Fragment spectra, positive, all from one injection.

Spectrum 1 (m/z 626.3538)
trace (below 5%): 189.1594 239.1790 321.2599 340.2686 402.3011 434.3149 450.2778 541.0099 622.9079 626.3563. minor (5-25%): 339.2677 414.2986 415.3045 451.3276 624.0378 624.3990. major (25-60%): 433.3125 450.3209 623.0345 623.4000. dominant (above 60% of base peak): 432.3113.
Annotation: C32H52NO11+; most likely C32H51NO11 as [M+H]+. No structure assigned. Class: Steroids and steroid derivatives. Confidence 0.97. Elutes at 3.4 min.
Structure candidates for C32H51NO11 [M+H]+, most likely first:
Glycochenodeoxycholic acid 3-glucuronide, CC(CCC(=O)NCC(=O)O)C1CCC2C3C(O)CC4CC(OC5OC(C(=O)O)C(O)C(O)C5O)CCC4(C)C3CCC12C 24%
CC(CCC(=O)NCC(=O)O)C1CCC2C3CCC4CC(OC5OC(C(=O)O)C(O)C(O)C5O)CCC4(C)C3CC(O)C12C (in silico) 5%
not listed 71%
Fragment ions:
m/z 239.1790 C18H23+
m/z 339.2677 C24H35O+
m/z 414.2986 C26H40NO3+
m/z 432.3113 C26H42NO4+ (C6H10O7 lost)
m/z 450.3209 C26H44NO5+ (C6H8O6 lost)
m/z 626.3563 precursor

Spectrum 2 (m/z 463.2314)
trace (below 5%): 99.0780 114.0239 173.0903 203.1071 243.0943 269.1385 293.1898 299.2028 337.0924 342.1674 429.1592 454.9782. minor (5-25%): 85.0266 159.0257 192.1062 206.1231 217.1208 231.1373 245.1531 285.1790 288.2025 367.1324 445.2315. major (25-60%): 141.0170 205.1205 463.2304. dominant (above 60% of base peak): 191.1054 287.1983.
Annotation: Ion formula C25H35O8+; adduct and structure open. Confidence 0.98. Elutes at 3.8 min.
Fragment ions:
m/z 85.0266 C4H5O2+
m/z 141.0170 C6H5O4+
m/z 191.1054 C12H15O2+
m/z 205.1205 C13H17O2+
m/z 217.1208 C14H17O2+
m/z 231.1373 C15H19O2+
m/z 245.1531 C16H21O2+
m/z 287.1983 C19H27O2+ (C6H8O6 lost)
m/z 463.2304 precursor

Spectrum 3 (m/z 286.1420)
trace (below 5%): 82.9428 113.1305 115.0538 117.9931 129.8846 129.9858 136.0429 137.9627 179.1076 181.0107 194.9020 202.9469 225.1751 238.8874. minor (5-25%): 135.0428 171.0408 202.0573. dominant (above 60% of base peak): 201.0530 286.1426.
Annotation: Ion formula C17H20NO3+; adduct and structure open. Class: Benzodioxoles. Confidence 1.00. Elutes at 3.9 min.
Fragment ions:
m/z 115.0538 C9H7+ (C8H13NO3 lost)
m/z 135.0428 C8H7O2+ (C9H13NO lost)
m/z 179.1076 C11H15O2+ (C6H5NO lost)
m/z 201.0530 C12H9O3+ (C5H11N lost)
m/z 286.1426 precursor

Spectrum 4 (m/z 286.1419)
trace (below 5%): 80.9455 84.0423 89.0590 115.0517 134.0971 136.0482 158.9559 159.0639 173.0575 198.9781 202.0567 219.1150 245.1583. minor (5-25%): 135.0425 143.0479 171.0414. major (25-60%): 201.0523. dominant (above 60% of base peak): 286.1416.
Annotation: Level 2: Piperine | C17H19NO3 | [M+H]+ | O=C(C=CC=Cc1ccc2c(c1)OCO2)N1CCCCC1 A positional isomer or stereoisomer could give the same spectrum. Belongs to Alkaloids and derivatives. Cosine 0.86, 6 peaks. Elutes at 3.9 min.
Fragment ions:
m/z 135.0425 C8H7O2+ (C9H13NO lost)
m/z 143.0479 C10H7O+ (C7H13NO2 lost)
m/z 173.0575 C11H9O2+ (C6H11NO lost)
m/z 201.0523 C12H9O3+ (C5H11N lost)
m/z 286.1416 precursor

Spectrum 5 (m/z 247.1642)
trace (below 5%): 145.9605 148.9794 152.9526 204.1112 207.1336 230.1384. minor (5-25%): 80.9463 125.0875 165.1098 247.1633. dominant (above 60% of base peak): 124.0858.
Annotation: Ion formula C12H19N6+; adduct and structure open. Confidence 0.92. Elutes at 6.0 min.
Fragment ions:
m/z 124.0858 C6H10N3+ (C6H9N3 lost)
m/z 207.1336 C9H15N6+ (C3H4 lost)
m/z 247.1633 precursor

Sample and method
Species: Homo sapiens
Acquired on: maXis
Data set: DrugMetabolism
Keywords: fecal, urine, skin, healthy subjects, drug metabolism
